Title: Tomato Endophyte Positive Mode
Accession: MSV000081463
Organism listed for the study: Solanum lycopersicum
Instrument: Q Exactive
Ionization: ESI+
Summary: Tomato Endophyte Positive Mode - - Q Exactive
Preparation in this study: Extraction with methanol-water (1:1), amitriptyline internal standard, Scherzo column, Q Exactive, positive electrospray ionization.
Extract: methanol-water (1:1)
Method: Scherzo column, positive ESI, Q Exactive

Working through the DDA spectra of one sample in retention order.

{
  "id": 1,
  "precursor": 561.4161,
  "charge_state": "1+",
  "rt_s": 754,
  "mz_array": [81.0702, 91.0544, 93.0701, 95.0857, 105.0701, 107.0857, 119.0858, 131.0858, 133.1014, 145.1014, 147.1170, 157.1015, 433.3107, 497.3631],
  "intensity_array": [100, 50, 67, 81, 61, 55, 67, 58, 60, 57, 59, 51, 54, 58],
  "annotation": ["C6H9+", "C7H7+", "C7H9+", "C7H11+", "C8H9+", "C8H11+", "C9H11+", "C10H11+", "C10H13+", "C11H13+", "C11H15+", "C12H13+", "", "C32H49O4+ (loss of C2H8O2)"]
}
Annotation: Best ion formula, uncertain: C34H57O6+.

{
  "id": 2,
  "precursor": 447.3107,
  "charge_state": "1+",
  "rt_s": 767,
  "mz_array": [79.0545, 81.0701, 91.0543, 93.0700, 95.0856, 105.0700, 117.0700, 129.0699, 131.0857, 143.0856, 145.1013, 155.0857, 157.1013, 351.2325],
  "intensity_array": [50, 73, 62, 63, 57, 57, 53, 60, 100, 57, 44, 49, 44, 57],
  "annotation": ["C6H7+", "C6H9+", "C7H7+", "C7H9+", "C7H11+", "C8H9+", "C9H9+", "C10H9+", "C10H11+", "C11H11+", "C11H13+", "C12H11+", "C12H13+", "C24H31O2+ (loss of C3H12O3)"]
}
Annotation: Composition C27H43O5+; not identified further.

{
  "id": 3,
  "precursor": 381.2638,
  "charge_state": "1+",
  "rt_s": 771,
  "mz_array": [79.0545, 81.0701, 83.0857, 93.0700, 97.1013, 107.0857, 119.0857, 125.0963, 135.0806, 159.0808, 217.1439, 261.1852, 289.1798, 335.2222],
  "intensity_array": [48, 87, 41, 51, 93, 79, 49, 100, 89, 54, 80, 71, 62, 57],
  "annotation": ["C6H7+", "C6H9+", "C6H11+", "C7H9+", "C7H13+", "C8H11+", "C9H11+", "C8H13O+", "C9H11O+", "C11H11O+", "C11H21O4+", "C17H25O2+", "", "C20H31O4+ (loss of C2H6O)"]
}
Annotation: Composition C22H37O5+; not identified further.

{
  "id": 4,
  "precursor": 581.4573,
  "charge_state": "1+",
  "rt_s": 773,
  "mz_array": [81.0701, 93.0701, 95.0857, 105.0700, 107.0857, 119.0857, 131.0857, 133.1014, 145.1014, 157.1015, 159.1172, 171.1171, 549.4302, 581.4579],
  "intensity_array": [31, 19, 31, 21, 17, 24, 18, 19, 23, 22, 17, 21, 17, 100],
  "annotation": ["C6H9+", "C7H9+", "C7H11+", "C8H9+", "C8H11+", "C9H11+", "C10H11+", "C10H13+", "C11H13+", "C12H13+", "C12H15+", "C13H15+", "C37H57O3+ (loss of CH4O)", "C38H61O4+ precursor"]
}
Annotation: Composition C38H61O4+; not identified further.

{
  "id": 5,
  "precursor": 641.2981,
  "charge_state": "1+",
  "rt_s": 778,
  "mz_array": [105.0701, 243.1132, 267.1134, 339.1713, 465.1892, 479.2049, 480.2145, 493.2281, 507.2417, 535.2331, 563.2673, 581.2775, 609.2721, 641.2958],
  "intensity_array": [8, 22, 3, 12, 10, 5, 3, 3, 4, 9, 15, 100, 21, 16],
  "annotation": ["C8H9+", "C14H15N2O2+", "", "C20H23N2O3+", "", "", "", "", "", "C32H31N4O4+", "C34H35N4O4+ (loss of C2H6O3)", "C34H37N4O5+ (loss of C2H4O2)", "C35H37N4O6+ (loss of CH4O)", "C36H41N4O7+ precursor"]
}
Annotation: C36H41N4O7+; most likely C36H40N4O7 as [M+H]+. No structure assigned. Likely class: Tetrapyrroles and derivatives.

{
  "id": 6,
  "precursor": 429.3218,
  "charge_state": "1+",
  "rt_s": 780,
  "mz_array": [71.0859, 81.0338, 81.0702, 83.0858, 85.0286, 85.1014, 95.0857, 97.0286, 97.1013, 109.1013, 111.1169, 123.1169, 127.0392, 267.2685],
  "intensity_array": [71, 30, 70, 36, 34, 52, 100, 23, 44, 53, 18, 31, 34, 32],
  "annotation": ["C5H11+", "C5H5O+", "C6H9+", "C6H11+", "C4H5O2+", "C6H13+", "C7H11+", "C5H5O2+", "C7H13+", "C8H13+", "C8H15+", "C9H15+", "C6H7O3+", "C18H35O+"]
}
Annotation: Composition C24H45O6+; not identified further.

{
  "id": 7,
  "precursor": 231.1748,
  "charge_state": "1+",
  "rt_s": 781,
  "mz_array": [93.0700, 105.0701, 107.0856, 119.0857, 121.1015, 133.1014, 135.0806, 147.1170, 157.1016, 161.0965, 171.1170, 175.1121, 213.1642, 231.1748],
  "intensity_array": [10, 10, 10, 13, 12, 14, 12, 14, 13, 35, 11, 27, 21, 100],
  "annotation": ["C7H9+", "C8H9+", "C8H11+", "C9H11+", "C9H13+", "C10H13+ (loss of C6H10O)", "C9H11O+ (loss of C7H12)", "C11H15+ (loss of C5H8O)", "C12H13+ (loss of C4H10O)", "C11H13O+ (loss of C5H10)", "C13H15+ (loss of C3H8O)", "C12H15O+ (loss of C4H8)", "C16H21+ (loss of H2O)", "C16H23O+ precursor"]
}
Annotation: Composition C16H23O+; not identified further.

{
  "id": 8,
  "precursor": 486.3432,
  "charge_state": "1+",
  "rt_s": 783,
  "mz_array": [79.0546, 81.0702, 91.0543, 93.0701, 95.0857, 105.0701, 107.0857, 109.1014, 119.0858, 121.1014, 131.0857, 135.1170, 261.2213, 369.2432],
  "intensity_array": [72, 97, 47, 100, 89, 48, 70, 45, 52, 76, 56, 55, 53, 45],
  "annotation": ["C6H7+", "C6H9+", "C7H7+", "C7H9+", "C7H11+", "C8H9+", "C8H11+", "C8H13+", "C9H11+", "C9H13+", "C10H11+", "C10H15+", "C18H29O+", "C24H33O3+"]
}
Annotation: C26H48NO7+; most likely C26H44O7 as [M+NH4]+. No structure assigned.
Ranked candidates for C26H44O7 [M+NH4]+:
- CCC=CCC=CCC=CCCCCCCCC(=O)OCC1OC(OCC)C(O)C(O)C1O 48%
- none of these 52%

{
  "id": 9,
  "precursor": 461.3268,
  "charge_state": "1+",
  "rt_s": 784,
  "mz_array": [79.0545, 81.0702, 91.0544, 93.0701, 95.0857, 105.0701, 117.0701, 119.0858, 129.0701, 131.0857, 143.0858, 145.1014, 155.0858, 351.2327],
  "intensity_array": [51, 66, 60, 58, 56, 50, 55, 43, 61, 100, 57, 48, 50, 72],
  "annotation": ["C6H7+", "C6H9+", "C7H7+", "C7H9+", "C7H11+", "C8H9+", "C9H9+", "C9H11+", "C10H9+", "C10H11+", "C11H11+", "C11H13+", "C12H11+", ""]
}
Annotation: Best ion formula, uncertain: C28H45O5+.

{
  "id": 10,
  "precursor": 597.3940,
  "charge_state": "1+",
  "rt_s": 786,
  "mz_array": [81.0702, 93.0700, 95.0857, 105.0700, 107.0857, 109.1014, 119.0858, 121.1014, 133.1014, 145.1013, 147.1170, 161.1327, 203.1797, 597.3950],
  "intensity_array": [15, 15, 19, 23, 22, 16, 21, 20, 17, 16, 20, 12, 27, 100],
  "annotation": ["C6H9+", "C7H9+", "C7H11+", "C8H9+", "C8H11+", "C8H13+", "C9H11+", "C9H13+", "C10H13+", "C11H13+", "C11H15+", "C12H17+", "C15H23+", "C40H53O4+ precursor"]
}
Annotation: Best ion formula, uncertain: C40H53O4+.

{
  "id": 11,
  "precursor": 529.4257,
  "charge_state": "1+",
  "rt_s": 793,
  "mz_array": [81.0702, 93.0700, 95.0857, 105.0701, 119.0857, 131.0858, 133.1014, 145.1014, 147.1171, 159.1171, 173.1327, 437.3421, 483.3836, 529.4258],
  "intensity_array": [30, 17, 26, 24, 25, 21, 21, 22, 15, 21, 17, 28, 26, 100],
  "annotation": ["C6H9+", "C7H9+", "C7H11+", "C8H9+", "C9H11+", "C10H11+", "C10H13+", "C11H13+", "C11H15+", "C12H15+", "C13H17+", "", "", "C34H57O4+ precursor"]
}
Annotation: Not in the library, but it fragments like Eburicoic acid (C=C(CCC(C(=O)O)C1CCC2(C)C3=C(CCC12C)C1(C)CCC(O)C(C)(C)C1CC3)C(C)C) offset by +58.0419 = +C3H6O. (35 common, 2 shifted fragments) So [M+H]+ of C34H56O4. Treat the relationship as a lead only.

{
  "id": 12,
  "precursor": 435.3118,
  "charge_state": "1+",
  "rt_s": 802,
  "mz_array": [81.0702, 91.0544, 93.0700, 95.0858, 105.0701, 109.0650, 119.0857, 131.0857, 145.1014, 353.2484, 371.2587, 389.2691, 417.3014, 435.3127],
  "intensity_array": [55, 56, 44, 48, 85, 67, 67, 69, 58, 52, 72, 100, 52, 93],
  "annotation": ["C6H9+", "C7H7+", "C7H9+", "C7H11+", "C8H9+", "C7H9O+", "C9H11+", "C10H11+", "C11H13+", "C24H33O2+ (loss of C2H10O3)", "C24H35O3+ (loss of C2H8O2)", "C24H37O4+ (loss of C2H6O)", "C26H41O4+ (loss of H2O)", "C26H43O5+ precursor"]
}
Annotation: Composition C26H43O5+; not identified further.

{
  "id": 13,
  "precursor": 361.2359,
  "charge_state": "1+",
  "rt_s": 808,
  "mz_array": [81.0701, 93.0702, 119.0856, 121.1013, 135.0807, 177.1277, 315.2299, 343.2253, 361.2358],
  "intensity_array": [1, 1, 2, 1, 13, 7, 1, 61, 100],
  "annotation": ["", "", "", "", "C9H11O+", "C12H17O+", "", "C20H32NaO3+ (loss of H2O)", "C20H34NaO4+ precursor"]
}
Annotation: C20H34NaO4+; most likely C20H34O4 as [M+Na]+. No structure assigned.

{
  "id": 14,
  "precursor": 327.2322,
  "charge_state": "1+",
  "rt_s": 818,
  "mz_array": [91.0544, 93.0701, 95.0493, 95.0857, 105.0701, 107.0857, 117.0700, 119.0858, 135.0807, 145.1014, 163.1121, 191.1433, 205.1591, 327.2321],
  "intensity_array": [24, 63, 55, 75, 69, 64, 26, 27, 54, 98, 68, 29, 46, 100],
  "annotation": ["C7H7+", "C7H9+", "C6H7O+", "C7H11+", "C8H9+", "C8H11+", "C9H9+", "C9H11+", "C9H11O+", "C11H13+", "C11H15O+", "C13H19O+", "C14H21O+", "C22H31O2+ precursor"]
}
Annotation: C22H31O2+; most likely C22H30O2 as [M+H]+. No structure assigned.

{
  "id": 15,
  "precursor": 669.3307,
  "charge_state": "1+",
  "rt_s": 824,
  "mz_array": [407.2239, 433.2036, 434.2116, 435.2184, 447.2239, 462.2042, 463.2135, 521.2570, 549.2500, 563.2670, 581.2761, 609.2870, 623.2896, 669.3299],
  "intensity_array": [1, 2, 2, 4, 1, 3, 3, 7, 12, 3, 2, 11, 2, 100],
  "annotation": ["", "", "", "", "C31H28FN2+", "", "", "", "", "", "", "", "C34H36FN8O3+ (loss of C2H6O)", "C36H42FN8O4+ precursor"]
}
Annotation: Formula C36H41FN8O4 ([M+H]+), rings plus double bonds: 20. No structure assigned.

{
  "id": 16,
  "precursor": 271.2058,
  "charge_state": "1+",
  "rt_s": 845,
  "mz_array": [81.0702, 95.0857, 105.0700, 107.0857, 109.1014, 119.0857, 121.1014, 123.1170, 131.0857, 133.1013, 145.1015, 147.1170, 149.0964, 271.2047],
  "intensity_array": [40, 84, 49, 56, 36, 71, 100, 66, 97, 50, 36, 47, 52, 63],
  "annotation": ["C6H9+", "C7H11+", "C8H9+", "C8H11+", "C8H13+", "C9H11+", "C9H13+", "C9H15+", "C10H11+", "C10H13+", "C11H13+", "C11H15+", "C10H13O+", "C19H27O+ precursor"]
}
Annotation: Composition C19H27O+; not identified further.

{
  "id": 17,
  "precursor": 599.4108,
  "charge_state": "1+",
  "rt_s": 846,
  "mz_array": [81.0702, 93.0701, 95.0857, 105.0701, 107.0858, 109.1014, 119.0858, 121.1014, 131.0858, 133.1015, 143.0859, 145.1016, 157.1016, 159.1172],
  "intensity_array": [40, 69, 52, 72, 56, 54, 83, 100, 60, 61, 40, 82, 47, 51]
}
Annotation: Not annotated.

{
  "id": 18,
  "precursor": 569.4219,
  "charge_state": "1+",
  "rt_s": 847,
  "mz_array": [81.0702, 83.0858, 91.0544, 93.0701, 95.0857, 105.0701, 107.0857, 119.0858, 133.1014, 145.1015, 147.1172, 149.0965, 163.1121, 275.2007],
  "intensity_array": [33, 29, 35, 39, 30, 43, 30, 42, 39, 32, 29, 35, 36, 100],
  "annotation": ["C6H9+", "C6H11+", "C7H7+", "C7H9+", "C7H11+", "C8H9+", "C8H11+", "C9H11+", "C10H13+", "C11H13+", "C11H15+", "C10H13O+", "C11H15O+", "C18H27O2+"]
}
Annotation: Composition C36H57O5+; not identified further.

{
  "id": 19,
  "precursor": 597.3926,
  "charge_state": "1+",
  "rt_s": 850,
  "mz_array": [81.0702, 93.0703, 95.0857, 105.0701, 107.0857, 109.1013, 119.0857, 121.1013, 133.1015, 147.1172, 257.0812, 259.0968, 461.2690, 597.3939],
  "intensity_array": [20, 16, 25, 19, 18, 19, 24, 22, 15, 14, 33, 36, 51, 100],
  "annotation": ["C6H9+", "C7H9+", "C7H11+", "C8H9+", "C8H11+", "C8H13+", "C9H11+", "C9H13+", "C10H13+", "C11H15+", "C15H13O4+", "C15H15O4+", "C30H37O4+", "C40H53O4+ precursor"]
}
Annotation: Composition C40H53O4+; not identified further. Likely class: Prenol lipids.

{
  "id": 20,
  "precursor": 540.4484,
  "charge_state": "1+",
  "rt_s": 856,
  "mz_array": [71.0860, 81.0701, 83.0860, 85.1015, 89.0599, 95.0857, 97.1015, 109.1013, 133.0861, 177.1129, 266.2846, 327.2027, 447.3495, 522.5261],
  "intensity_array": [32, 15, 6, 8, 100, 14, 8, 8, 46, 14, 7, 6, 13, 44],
  "annotation": ["C5H11+", "C6H9+", "C6H11+", "C6H13+", "", "C7H11+", "C7H13+", "C8H13+", "", "", "C18H36N+", "C14H31O8+", "", ""]
}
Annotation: C28H62NO8+; most likely C28H58O8 as [M+NH4]+. No structure assigned. Likely class: Organooxygen compounds.
Ranked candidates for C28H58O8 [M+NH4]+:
- CCCCCCCCCCCCCCOCCOCCOCCOCCOCCOCCOCCO 52%
- none of these 48%
